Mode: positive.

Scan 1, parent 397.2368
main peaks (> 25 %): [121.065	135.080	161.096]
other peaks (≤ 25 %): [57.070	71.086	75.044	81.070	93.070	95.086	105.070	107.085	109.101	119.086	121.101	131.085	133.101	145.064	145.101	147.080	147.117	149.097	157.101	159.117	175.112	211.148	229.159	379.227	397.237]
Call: Composition C25H33O4+; not identified further. (p = 1.00). tR 418 s.
Fragment ions: 397.237 C25H33O4+ (precursor); 379.227 C25H31O3+ loss of H2O; 229.159 C16H21O+; 211.148 C16H19+; 175.112 C12H15O+; 161.096 C11H13O+; 159.117 C12H15+; 157.101 C12H13+; 149.097 C10H13O+; 147.117 C11H15+; 147.080 C10H11O+; 145.101 C11H13+; 145.064 C10H9O+; 135.080 C9H11O+; 133.101 C10H13+; 131.085 C10H11+; 121.101 C9H13+; 121.065 C8H9O+; 119.086 C9H11+; 109.101 C8H13+; 107.085 C8H11+; 105.070 C8H9+; 95.086 C7H11+; 93.070 C7H9+; 81.070 C6H9+; 75.044 C3H7O2+; 71.086 C5H11+; 57.070 C4H9+

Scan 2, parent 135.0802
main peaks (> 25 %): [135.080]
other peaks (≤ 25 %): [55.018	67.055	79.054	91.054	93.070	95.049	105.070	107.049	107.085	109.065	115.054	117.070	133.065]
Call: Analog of cinnamaldehyde (O=CC=Cc1ccccc1); mass difference +2.0157, +H2. That gives C9H10O ([M+H]+). Likely change: two more hydrogens (a reduced form). The formula is firmer than the structure. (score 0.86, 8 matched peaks). tR 390 s.
Fragment ions: 135.080 C9H11O+ (precursor); 117.070 C9H9+ loss of H2O; 107.085 C8H11+ loss of CO; 107.049 C7H7O+ loss of C2H4; 105.070 C8H9+ loss of CH2O; 95.049 C6H7O+ loss of C3H4; 93.070 C7H9+ loss of C2H2O; 91.054 C7H7+ loss of C2H4O; 79.054 C6H7+ loss of C3H4O; 55.018 C3H3O+ loss of C6H8

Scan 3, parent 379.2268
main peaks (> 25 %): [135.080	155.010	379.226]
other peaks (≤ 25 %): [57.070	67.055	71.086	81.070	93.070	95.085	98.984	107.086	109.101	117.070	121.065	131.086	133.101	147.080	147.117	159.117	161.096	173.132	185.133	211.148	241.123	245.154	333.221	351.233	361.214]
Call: Composition C25H31O3+; not identified further. (p = 1.00). tR 421 s.
Fragment ions: 379.226 C25H31O3+ (precursor); 333.221 C24H29O+ loss of CH2O2; 161.096 C11H13O+; 147.080 C10H11O+; 135.080 C9H11O+; 133.101 C10H13+; 121.065 C8H9O+; 95.085 C7H11+; 93.070 C7H9+; 81.070 C6H9+; 71.086 C5H11+

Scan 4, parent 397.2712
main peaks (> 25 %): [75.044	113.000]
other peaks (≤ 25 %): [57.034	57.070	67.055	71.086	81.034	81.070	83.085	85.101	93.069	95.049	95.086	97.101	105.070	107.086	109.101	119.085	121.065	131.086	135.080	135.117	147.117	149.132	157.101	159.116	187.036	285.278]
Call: Ion C19H42O6P+, likely [M+H]+ of C19H41O6P; structure open. Likely class: Glycerophospholipids. (p = 0.90). tR 384 s.
Fragment ions: 285.278 C18H37O2+; 149.132 C11H17+; 135.117 C10H15+; 135.080 C9H11O+; 131.086 C10H11+; 121.065 C8H9O+; 119.085 C9H11+; 113.000 CH6O4P+; 109.101 C8H13+; 107.086 C8H11+; 95.086 C7H11+; 93.069 C7H9+; 85.101 C6H13+; 81.070 C6H9+; 75.044 C3H7O2+; 71.086 C5H11+; 57.070 C4H9+; 57.034 C3H5O+
Possible structures for C19H41O6P [M+H]+ (probability): 0.13 CCCCCCCCCCCCCCCOCC(O)COP(=O)(O)OC (in silico); 0.87 other

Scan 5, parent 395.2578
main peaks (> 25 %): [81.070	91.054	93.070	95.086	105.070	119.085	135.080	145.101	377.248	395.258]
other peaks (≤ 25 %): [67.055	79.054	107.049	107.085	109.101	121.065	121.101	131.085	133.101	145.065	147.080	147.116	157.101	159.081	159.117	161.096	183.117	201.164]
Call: Composition C26H35O3+; not identified further. (p = 0.96). tR 397 s.
Fragment ions: 395.258 C26H35O3+ (precursor); 377.248 C26H33O2+ loss of H2O; 201.164 C15H21+; 183.117 C14H15+; 161.096 C11H13O+; 159.117 C12H15+; 159.081 C11H11O+; 157.101 C12H13+; 147.116 C11H15+; 147.080 C10H11O+; 145.101 C11H13+; 145.065 C10H9O+; 135.080 C9H11O+; 133.101 C10H13+; 131.085 C10H11+; 121.101 C9H13+; 121.065 C8H9O+; 119.085 C9H11+; 109.101 C8H13+; 107.085 C8H11+; 107.049 C7H7O+; 105.070 C8H9+; 95.086 C7H11+; 93.070 C7H9+; 91.054 C7H7+; 81.070 C6H9+; 79.054 C6H7+; 67.055 C5H7+
Possible structures (probability): 0.06 CC(=O)C1=CCC2C3(C)CCC4C(C)(C)CCCC4(C=O)C3CC(=O)C2(C)C1C=O as [M+H-H2O]+; 0.04 CC1(C)C(=O)C=CC2(C)C1CC(O)C1(C)C3=CCC(c4ccoc4)C3(C)CCC21 as [M+H]+; 0.90 other

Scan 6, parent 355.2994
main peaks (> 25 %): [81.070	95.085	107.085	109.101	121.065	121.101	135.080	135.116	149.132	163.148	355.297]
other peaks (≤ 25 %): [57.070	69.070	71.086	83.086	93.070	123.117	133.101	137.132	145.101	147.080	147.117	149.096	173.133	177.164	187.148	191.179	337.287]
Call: No annotation. tR 385 s.

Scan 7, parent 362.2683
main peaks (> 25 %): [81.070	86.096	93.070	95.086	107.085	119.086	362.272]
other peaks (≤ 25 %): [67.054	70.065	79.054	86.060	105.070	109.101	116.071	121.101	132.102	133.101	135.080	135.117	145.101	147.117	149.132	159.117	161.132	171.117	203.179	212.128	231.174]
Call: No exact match. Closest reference: FA 20:4 amide of leucine ([M+H]+ 418.3316), shifted by -56.0626 (-C4H8). Likely C22H35NO3, observed as [M+H]+. The link is tentative. tR 430 s.
Fragment ions: 362.272 C22H36NO3+ (precursor); 231.174 C16H23O+; 203.179 C15H23+; 171.117 C13H15+; 161.132 C12H17+; 159.117 C12H15+; 147.117 C11H15+; 145.101 C11H13+; 135.117 C10H15+; 133.101 C10H13+; 132.102 C6H14NO2+; 121.101 C9H13+; 119.086 C9H11+; 109.101 C8H13+; 107.085 C8H11+; 105.070 C8H9+; 95.086 C7H11+; 93.070 C7H9+; 86.096 C5H12N+; 81.070 C6H9+; 79.054 C6H7+; 67.054 C5H7+

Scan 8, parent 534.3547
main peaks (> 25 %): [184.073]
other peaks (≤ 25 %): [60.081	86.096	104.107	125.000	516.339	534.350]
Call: lysophosphatidylcholine; LPC 19:2; C27H52NO7P; [M+H]+. The chain is known only by its carbons and double bonds. tR 383 s.
Fragment ions: 534.350 C27H53NO7P+ (precursor); 184.073 C5H15NO4P+; 125.000 C2H6O4P+; 104.107 C5H14NO+; 86.096 C5H12N+

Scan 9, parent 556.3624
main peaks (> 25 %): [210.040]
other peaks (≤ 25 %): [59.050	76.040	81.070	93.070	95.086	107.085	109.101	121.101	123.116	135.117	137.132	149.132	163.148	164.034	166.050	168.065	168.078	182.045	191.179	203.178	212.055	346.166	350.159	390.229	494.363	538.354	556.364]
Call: Level 4: C33H50NO6+. tR 400 s.
Fragment ions: 556.364 C33H50NO6+ (precursor); 538.354 C33H48NO5+ loss of H2O; 210.040 C9H8NO5+; 191.179 C14H23+; 164.034 C8H6NO3+; 163.148 C12H19+; 149.132 C11H17+; 135.117 C10H15+; 95.086 C7H11+

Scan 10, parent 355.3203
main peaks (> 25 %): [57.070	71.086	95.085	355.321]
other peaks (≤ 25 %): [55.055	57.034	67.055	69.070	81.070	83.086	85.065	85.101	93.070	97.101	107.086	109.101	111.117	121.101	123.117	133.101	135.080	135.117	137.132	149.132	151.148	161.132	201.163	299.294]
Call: Composition C22H43O3+; not identified further. Likely class: Glycerolipids. (p = 1.00). tR 380 s.
Fragment ions: 355.321 C22H43O3+ (precursor); 299.294 C19H39O2+ loss of C3H4O; 161.132 C12H17+; 151.148 C11H19+; 149.132 C11H17+; 137.132 C10H17+; 135.117 C10H15+; 135.080 C9H11O+; 133.101 C10H13+; 123.117 C9H15+; 121.101 C9H13+; 111.117 C8H15+; 109.101 C8H13+; 107.086 C8H11+; 97.101 C7H13+; 95.085 C7H11+; 93.070 C7H9+; 85.101 C6H13+; 85.065 C5H9O+; 83.086 C6H11+; 81.070 C6H9+; 71.086 C5H11+; 69.070 C5H9+; 67.055 C5H7+; 57.070 C4H9+; 57.034 C3H5O+; 55.055 C4H7+

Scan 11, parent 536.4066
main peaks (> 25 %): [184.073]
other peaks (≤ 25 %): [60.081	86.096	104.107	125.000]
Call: Composition C28H59NO6P+; not identified further. Likely class: Glycerophospholipids. (p = 0.97). tR 401 s.
Fragment ions: 184.073 C5H15NO4P+; 125.000 C2H6O4P+; 104.107 C5H14NO+; 86.096 C5H12N+

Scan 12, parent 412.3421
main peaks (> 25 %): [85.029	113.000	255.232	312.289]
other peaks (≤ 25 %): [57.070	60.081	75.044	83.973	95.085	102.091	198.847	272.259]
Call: Composition C24H46NO4+; not identified further. (p = 0.99). tR 415 s.
Fragment ions: 312.289 C19H38NO2+; 272.259 C16H34NO2+; 255.232 C16H31O2+; 102.091 C5H12NO+; 95.085 C7H11+; 85.029 C4H5O2+; 75.044 C3H7O2+; 60.081 C3H10N+; 57.070 C4H9+

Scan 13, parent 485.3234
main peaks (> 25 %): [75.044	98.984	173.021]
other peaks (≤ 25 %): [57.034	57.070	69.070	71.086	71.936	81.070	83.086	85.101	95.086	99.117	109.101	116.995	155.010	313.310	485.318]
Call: Lipid LPG O-17:0 (C23H49O8P, [M+H]+); chains and positions are not fixed. (p = 0.95). tR 382 s.
Fragment ions: 485.318 C23H50O8P+ (precursor); 313.310 C20H41O2+; 173.021 C3H10O6P+; 155.010 C3H8O5P+; 98.984 H4O4P+; 85.101 C6H13+; 75.044 C3H7O2+; 71.086 C5H11+; 57.070 C4H9+; 57.034 C3H5O+

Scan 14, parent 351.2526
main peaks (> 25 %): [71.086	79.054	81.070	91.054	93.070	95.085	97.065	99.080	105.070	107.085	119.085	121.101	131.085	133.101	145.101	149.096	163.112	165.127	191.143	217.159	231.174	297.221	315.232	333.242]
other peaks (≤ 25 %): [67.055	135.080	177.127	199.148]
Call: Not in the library, but it fragments like Oxandrolone (CC12COC(=O)CC1CCC1C2CCC2(C)C1CCC2(C)O) offset by +44.0262 = +C2H4O. That gives C21H34O4 ([M+H]+). The formula is firmer than the structure. tR 389 s.
Fragment ions: 333.242 C21H33O3+ loss of H2O; 315.232 C21H31O2+ loss of 2 H2O; 297.221 C21H29O+ loss of 3 H2O; 231.174 C16H23O+; 217.159 C15H21O+; 191.143 C13H19O+; 177.127 C12H17O+; 165.127 C11H17O+; 163.112 C11H15O+; 149.096 C10H13O+; 145.101 C11H13+; 135.080 C9H11O+; 133.101 C10H13+; 131.085 C10H11+; 121.101 C9H13+; 119.085 C9H11+; 107.085 C8H11+; 105.070 C8H9+; 99.080 C6H11O+; 97.065 C6H9O+; 95.085 C7H11+; 93.070 C7H9+; 91.054 C7H7+; 81.070 C6H9+; 79.054 C6H7+; 67.055 C5H7+

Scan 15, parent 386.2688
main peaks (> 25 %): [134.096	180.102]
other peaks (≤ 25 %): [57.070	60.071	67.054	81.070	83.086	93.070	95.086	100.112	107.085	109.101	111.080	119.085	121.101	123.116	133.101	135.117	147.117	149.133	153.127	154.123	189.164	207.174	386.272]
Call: Composition C24H36NO3+; not identified further. (p = 0.99). tR 447 s.
Fragment ions: 386.272 C24H36NO3+ (precursor); 207.174 C14H23O+; 189.164 C14H21+; 180.102 C10H14NO2+; 147.117 C11H15+; 135.117 C10H15+; 134.096 C9H12N+; 133.101 C10H13+; 121.101 C9H13+; 119.085 C9H11+; 109.101 C8H13+; 107.085 C8H11+; 100.112 C6H14N+; 95.086 C7H11+; 93.070 C7H9+; 81.070 C6H9+; 67.054 C5H7+

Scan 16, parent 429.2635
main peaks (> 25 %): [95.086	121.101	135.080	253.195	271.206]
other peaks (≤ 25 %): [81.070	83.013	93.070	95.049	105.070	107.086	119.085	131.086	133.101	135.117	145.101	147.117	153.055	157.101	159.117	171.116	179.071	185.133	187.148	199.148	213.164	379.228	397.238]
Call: Ion C26H37O5+, likely [M+H]+ of C26H36O5; structure open. Likely class: Prenol lipids. (p = 0.85). tR 445 s.
Fragment ions: 397.238 C25H33O4+ loss of CH4O; 379.228 C25H31O3+ loss of CH6O2; 271.206 C19H27O+; 253.195 C19H25+; 213.164 C16H21+; 199.148 C15H19+; 187.148 C14H19+; 185.133 C14H17+; 179.071 C10H11O3+; 171.116 C13H15+; 159.117 C12H15+; 157.101 C12H13+; 153.055 C8H9O3+; 147.117 C11H15+; 145.101 C11H13+; 135.117 C10H15+; 135.080 C9H11O+; 133.101 C10H13+; 131.086 C10H11+; 121.101 C9H13+; 119.085 C9H11+; 107.086 C8H11+; 105.070 C8H9+; 95.086 C7H11+; 95.049 C6H7O+; 93.070 C7H9+; 83.013 C4H3O2+; 81.070 C6H9+

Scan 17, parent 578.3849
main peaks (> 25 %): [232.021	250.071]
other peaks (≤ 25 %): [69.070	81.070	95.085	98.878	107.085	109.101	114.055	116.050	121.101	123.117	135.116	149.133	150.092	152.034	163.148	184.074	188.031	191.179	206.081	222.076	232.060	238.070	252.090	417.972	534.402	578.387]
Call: Unknown. tR 381 s.

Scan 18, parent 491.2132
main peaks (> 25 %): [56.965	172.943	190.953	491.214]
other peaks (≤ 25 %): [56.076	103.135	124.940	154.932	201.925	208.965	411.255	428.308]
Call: Unknown. tR 406 s.

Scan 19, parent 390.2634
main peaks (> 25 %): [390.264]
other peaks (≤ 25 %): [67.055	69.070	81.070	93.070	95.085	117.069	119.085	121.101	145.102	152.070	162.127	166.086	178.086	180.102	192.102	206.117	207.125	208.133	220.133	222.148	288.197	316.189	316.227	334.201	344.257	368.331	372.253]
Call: Ion C23H36NO4+, likely [M+H]+ of C23H35NO4; structure open. (p = 0.88). tR 397 s.
Fragment ions: 390.264 C23H36NO4+ (precursor); 372.253 C23H34NO3+ loss of H2O; 344.257 C22H34NO2+ loss of CH2O2; 334.201 C19H28NO4+ loss of C4H8; 316.227 C20H30NO2+ loss of C3H6O2; 316.189 C19H26NO3+ loss of C4H10O; 288.197 C18H26NO2+; 222.148 C13H20NO2+; 220.133 C13H18NO2+; 208.133 C12H18NO2+; 207.125 C12H17NO2+•; 206.117 C12H16NO2+; 192.102 C11H14NO2+; 180.102 C10H14NO2+; 178.086 C10H12NO2+; 166.086 C9H12NO2+; 162.127 C11H16N+; 152.070 C8H10NO2+; 145.102 C11H13+; 121.101 C9H13+; 119.085 C9H11+; 117.069 C9H9+; 95.085 C7H11+; 93.070 C7H9+; 81.070 C6H9+; 69.070 C5H9+; 67.055 C5H7+

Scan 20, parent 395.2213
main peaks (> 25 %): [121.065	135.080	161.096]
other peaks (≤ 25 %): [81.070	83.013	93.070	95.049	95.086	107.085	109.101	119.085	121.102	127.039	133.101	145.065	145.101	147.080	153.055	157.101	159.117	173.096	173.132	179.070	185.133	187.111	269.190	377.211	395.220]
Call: Composition C25H31O4+; not identified further. (p = 0.98). tR 387 s.
Fragment ions: 395.220 C25H31O4+ (precursor); 377.211 C25H29O3+ loss of H2O; 269.190 C19H25O+; 187.111 C13H15O+; 185.133 C14H17+; 179.070 C10H11O3+; 173.132 C13H17+; 173.096 C12H13O+; 161.096 C11H13O+; 159.117 C12H15+; 157.101 C12H13+; 153.055 C8H9O3+; 147.080 C10H11O+; 145.101 C11H13+; 145.065 C10H9O+; 135.080 C9H11O+; 133.101 C10H13+; 127.039 C6H7O3+; 121.102 C9H13+; 121.065 C8H9O+; 119.085 C9H11+; 109.101 C8H13+; 107.085 C8H11+; 95.086 C7H11+; 95.049 C6H7O+; 93.070 C7H9+; 83.013 C4H3O2+; 81.070 C6H9+

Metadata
Source given for the study: environmental samples
Acquired on: Q Exactive
Study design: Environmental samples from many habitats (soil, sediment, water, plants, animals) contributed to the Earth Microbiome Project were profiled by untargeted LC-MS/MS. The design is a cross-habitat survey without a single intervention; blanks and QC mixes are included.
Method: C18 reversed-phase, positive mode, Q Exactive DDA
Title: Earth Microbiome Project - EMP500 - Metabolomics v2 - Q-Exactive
